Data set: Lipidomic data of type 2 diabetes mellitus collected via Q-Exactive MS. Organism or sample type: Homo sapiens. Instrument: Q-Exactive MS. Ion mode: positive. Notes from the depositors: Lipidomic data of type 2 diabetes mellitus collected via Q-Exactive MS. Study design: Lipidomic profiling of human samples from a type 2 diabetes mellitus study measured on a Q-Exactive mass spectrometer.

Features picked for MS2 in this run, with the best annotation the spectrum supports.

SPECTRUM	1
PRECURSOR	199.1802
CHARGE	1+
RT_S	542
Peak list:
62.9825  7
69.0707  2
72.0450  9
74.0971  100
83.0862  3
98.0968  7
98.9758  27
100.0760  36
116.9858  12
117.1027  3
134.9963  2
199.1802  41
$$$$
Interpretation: Ion C11H23N2O+, likely [M+H]+ of C11H22N2O; structure open. Estimated probability 0.97.
Peak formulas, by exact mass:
  199.1802 = C11H23N2O+ precursor
  100.0760 = C5H10NO+ (loss of C6H13N)
  98.0968 = C6H12N+ (loss of C5H11NO)
  74.0971 = C4H12N+ (loss of C7H11NO)
  72.0450 = C3H6NO+ (loss of C8H17N)
Ranked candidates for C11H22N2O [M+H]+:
  3-cyclohexyl-1,1-diethylurea, CCN(CC)C(=O)NC1CCCCC1: 0.14
  not listed: 0.86

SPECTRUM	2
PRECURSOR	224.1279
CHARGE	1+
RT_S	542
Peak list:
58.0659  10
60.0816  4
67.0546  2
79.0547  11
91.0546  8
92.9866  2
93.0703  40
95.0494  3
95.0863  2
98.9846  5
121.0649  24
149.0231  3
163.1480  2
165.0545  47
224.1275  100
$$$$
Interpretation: Composition C12H18NO3+; not identified further. Estimated probability 1.00.
Peak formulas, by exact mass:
  224.1275 = C12H18NO3+ precursor
  165.0545 = C9H9O3+ (loss of C3H9N)
  121.0649 = C8H9O+ (loss of C4H9NO2)
  95.0863 = C7H11+ (loss of C5H7NO3)
  95.0494 = C6H7O+ (loss of C6H11NO2)
  93.0703 = C7H9+ (loss of C5H9NO3)
  91.0546 = C7H7+ (loss of C5H11NO3)
  79.0547 = C6H7+ (loss of C6H11NO3)
  67.0546 = C5H7+ (loss of C7H11NO3)
  60.0816 = C3H10N+ (loss of C9H8O3)
  58.0659 = C3H8N+ (loss of C9H10O3)
Ranked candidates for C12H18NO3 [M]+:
  tyrosine betaine, C[N+](C)(C)C(Cc1ccc(O)cc1)C(=O)O: 0.10
  C[N+](C)(C)CC(OC(=O)O)c1ccccc1 (in silico): 0.05
  not listed: 0.85

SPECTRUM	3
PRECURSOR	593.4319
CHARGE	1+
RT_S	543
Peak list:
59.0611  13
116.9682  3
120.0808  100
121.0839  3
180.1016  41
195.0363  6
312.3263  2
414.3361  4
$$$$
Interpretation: Ion C37H57N2O4+, likely [M+H]+ of C37H56N2O4; structure open. Class: Carboxylic acids and derivatives. Estimated probability 0.97.
Peak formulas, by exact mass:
  180.1016 = C10H14NO2+
  120.0808 = C8H10N+
  59.0611 = C2H7N2+
Ranked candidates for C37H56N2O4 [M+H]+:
  CCCCCCCCCCCCCCCCCC(=O)NC(Cc1ccccc1)C(=O)NC(Cc1ccccc1)C(=O)OC (in silico): 0.15
  not listed: 0.85

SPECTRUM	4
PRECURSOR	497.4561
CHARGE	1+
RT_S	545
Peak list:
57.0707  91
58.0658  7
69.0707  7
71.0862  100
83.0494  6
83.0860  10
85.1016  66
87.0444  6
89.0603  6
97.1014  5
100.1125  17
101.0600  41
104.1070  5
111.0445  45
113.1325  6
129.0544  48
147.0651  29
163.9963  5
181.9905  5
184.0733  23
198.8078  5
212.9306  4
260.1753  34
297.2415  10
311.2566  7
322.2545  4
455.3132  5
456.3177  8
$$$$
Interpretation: Composition C31H61O4+; not identified further. Estimated probability 0.99.
Peak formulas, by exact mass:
  147.0651 = C6H11O4+
  129.0544 = C6H9O3+
  113.1325 = C8H17+
  111.0445 = C6H7O2+
  101.0600 = C5H9O2+
  97.1014 = C7H13+
  87.0444 = C4H7O2+
  85.1016 = C6H13+
  83.0860 = C6H11+
  83.0494 = C5H7O+
  71.0862 = C5H11+
  69.0707 = C5H9+
  57.0707 = C4H9+

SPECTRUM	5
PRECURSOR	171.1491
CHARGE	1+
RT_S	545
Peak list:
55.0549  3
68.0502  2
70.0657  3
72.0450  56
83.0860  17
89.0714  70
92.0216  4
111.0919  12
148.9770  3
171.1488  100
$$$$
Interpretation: Ion C9H19N2O+, likely [M+H]+ of C9H18N2O; structure open. Estimated probability 0.92.
Peak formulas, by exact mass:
  171.1488 = C9H19N2O+ precursor
  111.0919 = C6H11N2+ (loss of C3H8O)
  89.0714 = C3H9N2O+ (loss of C6H10)
  83.0860 = C6H11+ (loss of C3H8N2O)
  72.0450 = C3H6NO+ (loss of C6H13N)
Ranked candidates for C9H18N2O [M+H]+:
  3-Cyclohexyl-1,1-dimethylurea, CN(C)C(=O)NC1CCCCC1: 0.28
  not listed: 0.72

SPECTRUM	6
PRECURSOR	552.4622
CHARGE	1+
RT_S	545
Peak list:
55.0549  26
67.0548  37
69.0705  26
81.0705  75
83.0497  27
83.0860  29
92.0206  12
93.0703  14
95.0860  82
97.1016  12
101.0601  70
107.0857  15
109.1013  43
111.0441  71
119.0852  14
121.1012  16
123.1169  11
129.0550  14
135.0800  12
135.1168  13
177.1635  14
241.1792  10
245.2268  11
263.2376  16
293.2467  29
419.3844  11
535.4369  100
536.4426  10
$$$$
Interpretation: Tentative composition C33H62NO5+. Estimated probability 0.53.
Peak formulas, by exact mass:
  535.4369 = C33H59O5+ (loss of NH3)
  263.2376 = C18H31O+
  245.2268 = C18H29+
  177.1635 = C13H21+
  135.1168 = C10H15+
  135.0800 = C9H11O+
  129.0550 = C6H9O3+
  123.1169 = C9H15+
  121.1012 = C9H13+
  119.0852 = C9H11+
  111.0441 = C6H7O2+
  109.1013 = C8H13+
  107.0857 = C8H11+
  101.0601 = C5H9O2+
  97.1016 = C7H13+
  95.0860 = C7H11+
  93.0703 = C7H9+
  83.0860 = C6H11+
  83.0497 = C5H7O+
  81.0705 = C6H9+
  69.0705 = C5H9+
  67.0548 = C5H7+
  55.0549 = C4H7+

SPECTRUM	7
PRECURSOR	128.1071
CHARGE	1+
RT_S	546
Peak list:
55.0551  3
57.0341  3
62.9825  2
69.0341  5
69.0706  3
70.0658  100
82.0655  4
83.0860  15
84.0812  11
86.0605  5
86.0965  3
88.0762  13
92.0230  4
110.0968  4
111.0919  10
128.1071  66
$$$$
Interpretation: Composition C7H14NO+; not identified further. Estimated probability 0.99.
Peak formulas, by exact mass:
  128.1071 = C7H14NO+ precursor
  110.0968 = C7H12N+ (loss of H2O)
  88.0762 = C4H10NO+ (loss of C3H4)
  86.0605 = C4H8NO+ (loss of C3H6)
  84.0812 = C5H10N+ (loss of C2H4O)
  83.0860 = C6H11+ (loss of CH3NO)
  82.0655 = C5H8N+ (loss of C2H6O)
  70.0658 = C4H8N+ (loss of C3H6O)
  69.0341 = C4H5O+ (loss of C3H9N)

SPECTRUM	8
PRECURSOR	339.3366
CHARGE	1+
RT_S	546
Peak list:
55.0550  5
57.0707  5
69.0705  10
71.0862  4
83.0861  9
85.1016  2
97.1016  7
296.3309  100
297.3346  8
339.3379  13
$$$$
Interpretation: Composition C21H43N2O+; not identified further. Class: Carboximidic acids and derivatives. Estimated probability 0.95.
Peak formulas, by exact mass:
  339.3379 = C21H43N2O+ precursor
  296.3309 = C20H42N+ (loss of HNCO)
  97.1016 = C7H13+
  83.0861 = C6H11+
  71.0862 = C5H11+
  69.0705 = C5H9+
  57.0707 = C4H9+
  55.0550 = C4H7+

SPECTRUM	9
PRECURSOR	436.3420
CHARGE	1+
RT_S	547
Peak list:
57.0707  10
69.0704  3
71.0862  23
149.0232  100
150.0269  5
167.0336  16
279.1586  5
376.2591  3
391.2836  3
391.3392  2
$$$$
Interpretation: Ion C26H46NO4+, likely [M+NH4]+ of C26H42O4; structure open. Class: Benzene and substituted derivatives. Estimated probability 0.91.
Peak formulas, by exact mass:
  167.0336 = C8H7O4+
  149.0232 = C8H5O3+
  71.0862 = C5H11+
  57.0707 = C4H9+
Ranked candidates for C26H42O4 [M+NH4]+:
  Dinonyl phthalate, CCCCCCCCCOC(=O)c1ccccc1C(=O)OCCCCCCCCC: 0.11
  Octyl decyl phthalate, CCCCCCCCCCOC(=O)c1ccccc1C(=O)OCCCCCCCC: 0.05
  1-O-heptyl 2-O-undecyl benzene-1,2-dicarboxylate, CCCCCCCCCCCOC(=O)c1ccccc1C(=O)OCCCCCCC: 0.04
  bis(2-ethylheptyl) benzene-1,2-dicarboxylate, CCCCCC(CC)COC(=O)c1ccccc1C(=O)OCC(CC)CCCCC: 0.03
  not listed: 0.77

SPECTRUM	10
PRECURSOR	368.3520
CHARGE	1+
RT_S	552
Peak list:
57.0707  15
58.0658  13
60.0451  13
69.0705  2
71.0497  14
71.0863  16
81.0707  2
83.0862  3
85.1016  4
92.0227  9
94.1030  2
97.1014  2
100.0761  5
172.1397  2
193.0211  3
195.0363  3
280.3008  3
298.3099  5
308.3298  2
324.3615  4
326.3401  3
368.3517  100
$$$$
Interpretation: Composition C23H46NO2+; not identified further. Estimated probability 0.98.
Peak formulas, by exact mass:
  368.3517 = C23H46NO2+ precursor
  280.3008 = C19H38N+ (loss of C4H8O2)
  100.0761 = C5H10NO+
  97.1014 = C7H13+
  85.1016 = C6H13+
  83.0862 = C6H11+
  81.0707 = C6H9+
  71.0863 = C5H11+
  71.0497 = C4H7O+
  69.0705 = C5H9+
  60.0451 = C2H6NO+
  58.0658 = C3H8N+
  57.0707 = C4H9+

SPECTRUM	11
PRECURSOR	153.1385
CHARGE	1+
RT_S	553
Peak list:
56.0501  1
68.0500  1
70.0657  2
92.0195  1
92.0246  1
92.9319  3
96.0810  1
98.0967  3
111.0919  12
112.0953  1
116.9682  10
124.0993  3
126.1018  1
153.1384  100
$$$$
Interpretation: Composition C9H17N2+; not identified further. Estimated probability 0.99.
Peak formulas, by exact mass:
  153.1384 = C9H17N2+ precursor
  111.0919 = C6H11N2+ (loss of C3H6)
  98.0967 = C6H12N+ (loss of C3H5N)
  96.0810 = C6H10N+ (loss of C3H7N)
  70.0657 = C4H8N+ (loss of C5H9N)
  68.0500 = C4H6N+ (loss of C5H11N)
  56.0501 = C3H6N+ (loss of C6H11N)

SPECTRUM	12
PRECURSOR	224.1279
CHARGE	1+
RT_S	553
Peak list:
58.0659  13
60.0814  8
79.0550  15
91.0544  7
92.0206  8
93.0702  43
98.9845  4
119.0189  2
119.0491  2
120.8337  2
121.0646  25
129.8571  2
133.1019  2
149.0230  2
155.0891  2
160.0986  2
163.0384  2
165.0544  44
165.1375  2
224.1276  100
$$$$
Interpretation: Composition C12H18NO3+; not identified further. Estimated probability 1.00.
Peak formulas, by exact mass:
  224.1276 = C12H18NO3+ precursor
  165.0544 = C9H9O3+ (loss of C3H9N)
  133.1019 = C10H13+ (loss of C2H5NO3)
  121.0646 = C8H9O+ (loss of C4H9NO2)
  119.0491 = C8H7O+ (loss of C4H11NO2)
  93.0702 = C7H9+ (loss of C5H9NO3)
  91.0544 = C7H7+ (loss of C5H11NO3)
  79.0550 = C6H7+ (loss of C6H11NO3)
  60.0814 = C3H10N+ (loss of C9H8O3)
  58.0659 = C3H8N+ (loss of C9H10O3)
Ranked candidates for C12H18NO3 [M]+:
  tyrosine betaine, C[N+](C)(C)C(Cc1ccc(O)cc1)C(=O)O: 0.10
  C[N+](C)(C)CC(OC(=O)O)c1ccccc1 (in silico): 0.05
  not listed: 0.85
